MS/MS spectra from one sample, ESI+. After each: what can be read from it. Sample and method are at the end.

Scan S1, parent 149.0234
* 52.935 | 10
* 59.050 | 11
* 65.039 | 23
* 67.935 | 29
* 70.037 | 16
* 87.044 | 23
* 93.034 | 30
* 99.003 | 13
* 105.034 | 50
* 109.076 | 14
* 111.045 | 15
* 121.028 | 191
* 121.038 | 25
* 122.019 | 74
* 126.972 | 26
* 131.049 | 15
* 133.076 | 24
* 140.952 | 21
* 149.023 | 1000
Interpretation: Ion formula C8H5O3+; adduct and structure open. (p = 1.00). RT = 3.5 min.
Peak formulas, by exact mass: 65.039: C5H5+ loss of C3O3; 93.034: C6H5O+ loss of C2O2; 105.034: C7H5O+ loss of CO2; 121.028: C7H5O2+ loss of CO; 149.023: C8H5O3+ precursor

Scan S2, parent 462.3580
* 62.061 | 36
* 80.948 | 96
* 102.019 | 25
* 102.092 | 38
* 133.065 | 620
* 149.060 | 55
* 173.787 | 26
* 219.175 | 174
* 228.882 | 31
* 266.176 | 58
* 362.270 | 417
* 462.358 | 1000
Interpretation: Ion formula probably C28H48NO4+. (p = 0.78). RT = 3.6 min.
Peak formulas, by exact mass: 62.061: C2H8NO+; 102.019: C3H4NO3+; 102.092: C5H12NO+; 133.065: C9H9O+; 149.060: C9H9O2+; 219.175: C15H23O+; 266.176: C15H24NO3+; 362.270: C22H36NO3+; 462.358: C28H48NO4+ precursor
Chance of each structure for C28H47NO4 [M+H]+: 10% CC(C)(C)c1cc(CCC(=O)OCCN2C(C)(C)CC(O)CC2(C)C)cc(C(C)(C)C)c1O (in silico); 10% CCCCc1cc(CCC(=O)OCCN2C(C)(C)CC(O)CC2(C)C)cc(CCCC)c1O; 5% CC(C)(C)c1cc(CCC(=O)OC2CC(C)(C)N(CCO)C(C)(C)C2)cc(C(C)(C)C)c1O; 75% something else

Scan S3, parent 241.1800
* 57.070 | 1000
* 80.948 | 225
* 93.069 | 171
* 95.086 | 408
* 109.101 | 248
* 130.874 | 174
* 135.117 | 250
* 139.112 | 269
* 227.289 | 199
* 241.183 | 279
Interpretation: Ion formula C14H25O3+; adduct and structure open. (p = 0.98). RT = 3.7 min.
Peak formulas, by exact mass: 57.070: C4H9+; 93.069: C7H9+; 95.086: C7H11+; 109.101: C8H13+; 135.117: C10H15+; 139.112: C9H15O+; 241.183: C14H25O3+ precursor
Chance of each structure for C14H24O3 [M+H]+: 17% 1-(2-bicyclo[2.2.1]heptanyloxy)ethyl 2-methylbutanoate, CCC(C)C(=O)OC(C)OC1CC2CCC1C2; 4% CCC(C)C(=O)OC1CC2CC1CC2(O)CC; 79% something else

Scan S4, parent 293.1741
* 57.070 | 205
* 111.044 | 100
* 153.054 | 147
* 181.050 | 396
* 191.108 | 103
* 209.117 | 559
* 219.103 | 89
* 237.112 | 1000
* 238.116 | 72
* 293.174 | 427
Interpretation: Ion formula C17H25O4+; adduct and structure open. (p = 0.99). RT = 3.7 min.
Peak formulas, by exact mass: 57.070: C4H9+; 111.044: C6H7O2+; 153.054: C8H9O3+; 181.050: C9H9O4+; 191.108: C12H15O2+; 209.117: C12H17O3+ loss of C5H8O; 219.103: C13H15O3+ loss of C4H10O; 237.112: C13H17O4+ loss of C4H8; 293.174: C17H25O4+ precursor

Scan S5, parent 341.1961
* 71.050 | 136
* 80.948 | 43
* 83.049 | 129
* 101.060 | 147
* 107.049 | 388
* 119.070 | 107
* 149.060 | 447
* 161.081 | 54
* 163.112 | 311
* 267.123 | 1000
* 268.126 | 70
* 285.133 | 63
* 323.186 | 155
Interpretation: Ion formula C18H29O6+; adduct and structure open. Likely class: Benzene and substituted derivatives. (p = 1.00). RT = 3.7 min.
Peak formulas, by exact mass: 71.050: C4H7O+; 83.049: C5H7O+; 101.060: C5H9O2+; 107.049: C7H7O+; 119.070: C5H11O3+; 149.060: C9H9O2+; 161.081: C7H13O4+; 163.112: C11H15O+; 267.123: C14H19O5+ loss of C4H10O; 285.133: C14H21O6+ loss of C4H8; 323.186: C18H27O5+ loss of H2O

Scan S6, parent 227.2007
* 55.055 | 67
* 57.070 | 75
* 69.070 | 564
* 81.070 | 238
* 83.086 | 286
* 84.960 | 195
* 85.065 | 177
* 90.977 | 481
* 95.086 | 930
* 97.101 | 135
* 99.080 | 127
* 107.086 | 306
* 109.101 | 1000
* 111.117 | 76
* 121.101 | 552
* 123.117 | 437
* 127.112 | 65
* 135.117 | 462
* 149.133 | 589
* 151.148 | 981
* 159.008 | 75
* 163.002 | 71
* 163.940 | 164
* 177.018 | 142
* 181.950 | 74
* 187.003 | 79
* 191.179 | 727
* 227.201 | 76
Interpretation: Ion formula C14H27O2+; adduct and structure open. (p = 1.00). RT = 3.9 min.
Peak formulas, by exact mass: 55.055: C4H7+; 57.070: C4H9+; 69.070: C5H9+; 81.070: C6H9+; 83.086: C6H11+; 85.065: C5H9O+; 95.086: C7H11+; 97.101: C7H13+; 99.080: C6H11O+; 107.086: C8H11+; 109.101: C8H13+; 111.117: C8H15+; 121.101: C9H13+; 123.117: C9H15+; 127.112: C8H15O+; 149.133: C11H17+ loss of C3H10O2; 151.148: C11H19+ loss of C3H8O2; 191.179: C14H23+ loss of 2 H2O; 227.201: C14H27O2+ precursor

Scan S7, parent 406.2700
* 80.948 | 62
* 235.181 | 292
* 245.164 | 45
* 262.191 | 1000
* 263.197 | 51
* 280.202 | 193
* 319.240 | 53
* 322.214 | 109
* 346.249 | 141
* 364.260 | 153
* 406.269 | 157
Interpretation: Ion formula C22H36N3O4+; adduct and structure open. (p = 0.99). RT = 3.9 min.
Peak formulas, by exact mass: 235.181: C14H23N2O+; 245.164: C15H21N2O+; 262.191: C15H24N3O+; 280.202: C15H26N3O2+; 322.214: C17H28N3O3+ loss of C5H8O; 346.249: C20H32N3O2+ loss of C2H4O2; 364.260: C20H34N3O3+ loss of C2H2O; 406.269: C22H36N3O4+ precursor

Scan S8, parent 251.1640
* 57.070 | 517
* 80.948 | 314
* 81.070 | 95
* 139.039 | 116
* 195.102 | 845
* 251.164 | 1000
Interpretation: Likely formula C15H22O3 ([M+H]+, ion C15H23O3+). Likely class: Benzene and substituted derivatives. (p = 0.96). RT = 3.9 min.
Peak formulas, by exact mass: 57.070: C4H9+; 81.070: C6H9+; 139.039: C7H7O3+; 195.102: C11H15O3+ loss of C4H8; 251.164: C15H23O3+ precursor
Chance of each structure for C15H22O3 [M+H]+: 30% 3,5-Di-Tert-Butyl-4-Hydroxybenzoic Acid, CC(C)(C)c1cc(C(=O)O)cc(C(C)(C)C)c1O; 70% something else

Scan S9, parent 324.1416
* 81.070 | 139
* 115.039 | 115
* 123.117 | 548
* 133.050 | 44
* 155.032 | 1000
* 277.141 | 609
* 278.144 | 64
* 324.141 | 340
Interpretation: Likely formula C14H23NO6 ([M+Na]+, ion C14H23NNaO6+). (p = 0.97). RT = 3.9 min.
Peak formulas, by exact mass: 81.070: C6H9+; 115.039: C5H7O3+; 123.117: C9H15+; 133.050: C5H9O4+; 155.032: C5H8NaO4+; 324.141: C14H23NNaO6+ precursor

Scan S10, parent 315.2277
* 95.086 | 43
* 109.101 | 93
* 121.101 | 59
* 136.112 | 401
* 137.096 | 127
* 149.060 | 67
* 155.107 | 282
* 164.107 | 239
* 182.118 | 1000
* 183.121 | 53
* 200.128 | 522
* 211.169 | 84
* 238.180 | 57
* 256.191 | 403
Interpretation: Ion formula C16H31N2O4+; adduct and structure open. (p = 1.00). RT = 4.1 min.
Peak formulas, by exact mass: 95.086: C7H11+; 109.101: C8H13+; 121.101: C9H13+; 136.112: C9H14N+; 137.096: C9H13O+; 149.060: C9H9O2+; 155.107: C9H15O2+; 164.107: C10H14NO+; 182.118: C10H16NO2+; 200.128: C10H18NO3+; 211.169: C13H23O2+; 238.180: C14H24NO2+ loss of C2H7NO2; 256.191: C14H26NO3+ loss of C2H5NO

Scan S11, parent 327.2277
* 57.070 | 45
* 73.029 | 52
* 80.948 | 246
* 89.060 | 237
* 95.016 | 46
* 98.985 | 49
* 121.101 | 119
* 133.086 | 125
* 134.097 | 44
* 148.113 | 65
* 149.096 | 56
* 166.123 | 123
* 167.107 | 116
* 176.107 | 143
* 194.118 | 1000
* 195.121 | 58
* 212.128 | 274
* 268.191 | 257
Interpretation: Likely formula C17H27NO4 ([M+NH4]+, ion C17H31N2O4+). (p = 0.96). RT = 4.3 min.
Peak formulas, by exact mass: 57.070: C4H9+; 73.029: C3H5O2+; 121.101: C9H13+; 134.097: C9H12N+; 148.113: C10H14N+; 149.096: C10H13O+; 166.123: C10H16NO+; 167.107: C10H15O2+; 176.107: C11H14NO+; 194.118: C11H16NO2+; 212.128: C11H18NO3+; 268.191: C15H26NO3+ loss of C2H5NO

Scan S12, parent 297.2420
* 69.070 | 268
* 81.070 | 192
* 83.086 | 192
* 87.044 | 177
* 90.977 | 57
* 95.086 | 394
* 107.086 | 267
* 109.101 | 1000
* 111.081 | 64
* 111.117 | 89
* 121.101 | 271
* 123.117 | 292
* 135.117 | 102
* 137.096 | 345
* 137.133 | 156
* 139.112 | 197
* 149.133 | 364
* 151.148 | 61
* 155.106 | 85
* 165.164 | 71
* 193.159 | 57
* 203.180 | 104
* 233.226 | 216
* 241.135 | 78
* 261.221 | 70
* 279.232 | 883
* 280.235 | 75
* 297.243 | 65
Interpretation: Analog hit: FA 16:1 | [M+H]+ | delta +42.0106 | +C2H2O. (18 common, 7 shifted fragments) Likely C18H32O3, observed as [M+H]+. The link is tentative. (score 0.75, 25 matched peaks). RT = 4.3 min.
Peak formulas, by exact mass: 69.070: C5H9+; 81.070: C6H9+; 83.086: C6H11+; 95.086: C7H11+; 107.086: C8H11+; 109.101: C8H13+; 111.081: C7H11O+; 111.117: C8H15+; 121.101: C9H13+; 123.117: C9H15+; 135.117: C10H15+; 137.096: C9H13O+; 137.133: C10H17+; 139.112: C9H15O+; 149.133: C11H17+; 151.148: C11H19+; 155.106: C9H15O2+; 165.164: C12H21+; 193.159: C13H21O+; 261.221: C18H29O+ loss of 2 H2O; 279.232: C18H31O2+ loss of H2O; 297.243: C18H33O3+ precursor

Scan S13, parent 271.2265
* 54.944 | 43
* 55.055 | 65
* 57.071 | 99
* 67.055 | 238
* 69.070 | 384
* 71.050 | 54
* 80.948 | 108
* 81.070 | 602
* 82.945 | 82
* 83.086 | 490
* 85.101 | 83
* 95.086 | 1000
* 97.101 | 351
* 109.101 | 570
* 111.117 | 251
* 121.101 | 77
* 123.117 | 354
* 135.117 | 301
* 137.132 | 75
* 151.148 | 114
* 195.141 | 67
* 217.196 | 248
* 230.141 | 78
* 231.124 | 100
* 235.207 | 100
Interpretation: Likely formula C16H30O3 ([M+H]+, ion C16H31O3+). (p = 0.81). RT = 4.3 min.
Peak formulas, by exact mass: 55.055: C4H7+; 57.071: C4H9+; 67.055: C5H7+; 69.070: C5H9+; 71.050: C4H7O+; 81.070: C6H9+; 83.086: C6H11+; 85.101: C6H13+; 95.086: C7H11+; 97.101: C7H13+; 109.101: C8H13+; 111.117: C8H15+; 121.101: C9H13+; 123.117: C9H15+; 135.117: C10H15+; 137.132: C10H17+; 151.148: C11H19+; 217.196: C16H25+ loss of 3 H2O

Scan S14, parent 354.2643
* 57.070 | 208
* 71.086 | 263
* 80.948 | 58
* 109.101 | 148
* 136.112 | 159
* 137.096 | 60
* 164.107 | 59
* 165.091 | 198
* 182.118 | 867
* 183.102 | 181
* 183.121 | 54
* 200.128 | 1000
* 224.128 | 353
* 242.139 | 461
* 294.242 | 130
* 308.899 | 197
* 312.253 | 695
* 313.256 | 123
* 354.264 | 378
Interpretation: Ion formula C20H36NO4+; adduct and structure open. (p = 1.00). RT = 4.4 min.
Peak formulas, by exact mass: 57.070: C4H9+; 71.086: C5H11+; 109.101: C8H13+; 136.112: C9H14N+; 137.096: C9H13O+; 164.107: C10H14NO+; 165.091: C10H13O2+; 182.118: C10H16NO2+; 183.102: C10H15O3+; 200.128: C10H18NO3+; 224.128: C12H18NO3+; 242.139: C12H20NO4+; 312.253: C18H34NO3+ loss of C2H2O; 354.264: C20H36NO4+ precursor

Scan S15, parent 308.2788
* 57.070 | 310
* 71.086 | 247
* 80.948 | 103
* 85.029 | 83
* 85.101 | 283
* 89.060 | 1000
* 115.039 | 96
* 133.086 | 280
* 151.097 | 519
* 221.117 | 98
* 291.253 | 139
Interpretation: Likely formula C16H34O4 ([M+NH4]+, ion C16H38NO4+). Likely class: Organooxygen compounds. (p = 0.96). RT = 4.4 min.
Peak formulas, by exact mass: 57.070: C4H9+; 71.086: C5H11+; 85.029: C4H5O2+; 85.101: C6H13+; 151.097: C6H15O4+; 291.253: C16H35O4+ loss of NH3
Chance of each structure for C16H34O4 [M+NH4]+: 49% 2-[2-(2-decoxyethoxy)ethoxy]ethanol, CCCCCCCCCCOCCOCCOCCO; 14% 2-[2-[2-(8-methylnonoxy)ethoxy]ethoxy]ethanol, CC(C)CCCCCCCOCCOCCOCCO; 6% 2-[2-[2-(3-methylnonoxy)ethoxy]ethoxy]ethanol, CCCCCCC(C)CCOCCOCCOCCO; 4% 2-[2-[2-(7-methylnonoxy)ethoxy]ethoxy]ethanol, CCC(C)CCCCCCOCCOCCOCCO; 27% something else

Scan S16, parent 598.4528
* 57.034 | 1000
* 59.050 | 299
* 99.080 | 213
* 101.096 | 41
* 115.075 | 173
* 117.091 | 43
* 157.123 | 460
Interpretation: Likely formula C30H60O10 ([M+NH4]+, ion C30H64NO10+). Likely class: Organooxygen compounds. (p = 0.95). RT = 4.4 min.
Peak formulas, by exact mass: 57.034: C3H5O+; 59.050: C3H7O+; 99.080: C6H11O+; 101.096: C6H13O+; 115.075: C6H11O2+; 117.091: C6H13O2+; 157.123: C9H17O2+
Chance of each structure for C30H60O10 [M+NH4]+: 18% C=CCOCC(C)OCC(C)OCC(C)OCC(C)OCC(C)OCC(C)OCC(C)OCC(C)OCC(C)O (in silico); 5% C=CCOC(C)COC(C)COC(C)COC(C)COC(C)COC(C)COC(C)COC(C)COC(C)CO (in silico); 77% something else

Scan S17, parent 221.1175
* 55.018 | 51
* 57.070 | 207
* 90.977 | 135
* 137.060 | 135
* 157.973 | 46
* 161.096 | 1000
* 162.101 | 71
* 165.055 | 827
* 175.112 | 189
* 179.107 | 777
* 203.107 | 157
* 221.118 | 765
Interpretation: Ion formula C13H17O3+; adduct and structure open. (p = 1.00). RT = 4.4 min.
Peak formulas, by exact mass: 55.018: C3H3O+; 57.070: C4H9+; 137.060: C8H9O2+ loss of C5H8O; 161.096: C11H13O+ loss of C2H4O2; 165.055: C9H9O3+ loss of C4H8; 175.112: C12H15O+ loss of CH2O2; 179.107: C11H15O2+ loss of C2H2O; 203.107: C13H15O2+ loss of H2O; 221.118: C13H17O3+ precursor

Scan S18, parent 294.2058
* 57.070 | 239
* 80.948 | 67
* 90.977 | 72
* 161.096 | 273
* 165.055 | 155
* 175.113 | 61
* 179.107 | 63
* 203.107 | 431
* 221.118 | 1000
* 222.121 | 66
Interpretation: Ion formula C17H28NO3+; adduct and structure open. Likely class: Benzene and substituted derivatives. (p = 1.00). RT = 4.4 min.
Peak formulas, by exact mass: 57.070: C4H9+; 161.096: C11H13O+; 165.055: C9H9O3+; 175.113: C12H15O+; 179.107: C11H15O2+; 221.118: C13H17O3+ loss of C4H11N

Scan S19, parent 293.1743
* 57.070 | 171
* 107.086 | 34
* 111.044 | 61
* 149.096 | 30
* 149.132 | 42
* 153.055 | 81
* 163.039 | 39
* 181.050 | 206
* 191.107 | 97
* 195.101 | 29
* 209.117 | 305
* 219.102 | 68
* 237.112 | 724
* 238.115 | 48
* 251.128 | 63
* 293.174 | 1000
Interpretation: Likely formula C17H24O4 ([M+H]+, ion C17H25O4+). (p = 0.81). RT = 4.5 min.
Peak formulas, by exact mass: 57.070: C4H9+; 107.086: C8H11+; 111.044: C6H7O2+; 149.096: C10H13O+; 149.132: C11H17+; 153.055: C8H9O3+; 163.039: C9H7O3+; 181.050: C9H9O4+; 191.107: C12H15O2+; 195.101: C11H15O3+ loss of C6H10O; 209.117: C12H17O3+ loss of C5H8O; 219.102: C13H15O3+ loss of C4H10O; 237.112: C13H17O4+ loss of C4H8; 251.128: C14H19O4+ loss of C3H6; 293.174: C17H25O4+ precursor

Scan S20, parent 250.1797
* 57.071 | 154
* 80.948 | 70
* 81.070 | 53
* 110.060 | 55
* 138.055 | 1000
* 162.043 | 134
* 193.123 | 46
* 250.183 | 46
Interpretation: Likely formula C15H23NO2 ([M+H]+, ion C15H24NO2+). (p = 0.91). RT = 4.5 min.
Peak formulas, by exact mass: 57.071: C4H9+; 81.070: C6H9+; 110.060: C6H8NO+; 138.055: C7H8NO2+; 193.123: C12H17O2+ loss of C3H7N; 250.183: C15H24NO2+ precursor

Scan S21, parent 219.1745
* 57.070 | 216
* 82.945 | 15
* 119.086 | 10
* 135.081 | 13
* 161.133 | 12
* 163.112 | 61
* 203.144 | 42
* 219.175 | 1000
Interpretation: Ion formula C15H23O+; adduct and structure open. (p = 1.00). RT = 4.5 min.
Peak formulas, by exact mass: 57.070: C4H9+; 119.086: C9H11+; 135.081: C9H11O+ loss of C6H12; 161.133: C12H17+ loss of C3H6O; 163.112: C11H15O+ loss of C4H8; 203.144: C14H19O+ loss of CH4; 219.175: C15H23O+ precursor

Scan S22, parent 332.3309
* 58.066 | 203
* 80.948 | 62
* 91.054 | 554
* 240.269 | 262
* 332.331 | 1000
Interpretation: Ion formula C23H42N+; adduct and structure open. (p = 1.00). RT = 4.8 min.
Peak formulas, by exact mass: 58.066: C3H8N+; 91.054: C7H7+; 240.269: C16H34N+ loss of C7H8; 332.331: C23H42N+ precursor

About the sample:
Source given for the study: environmental samples
Acquired on: Q Exactive
Preparation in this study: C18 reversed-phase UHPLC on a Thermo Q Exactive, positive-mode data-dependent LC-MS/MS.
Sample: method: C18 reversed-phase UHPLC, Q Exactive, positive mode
Title: EMP 500 Metabolomics
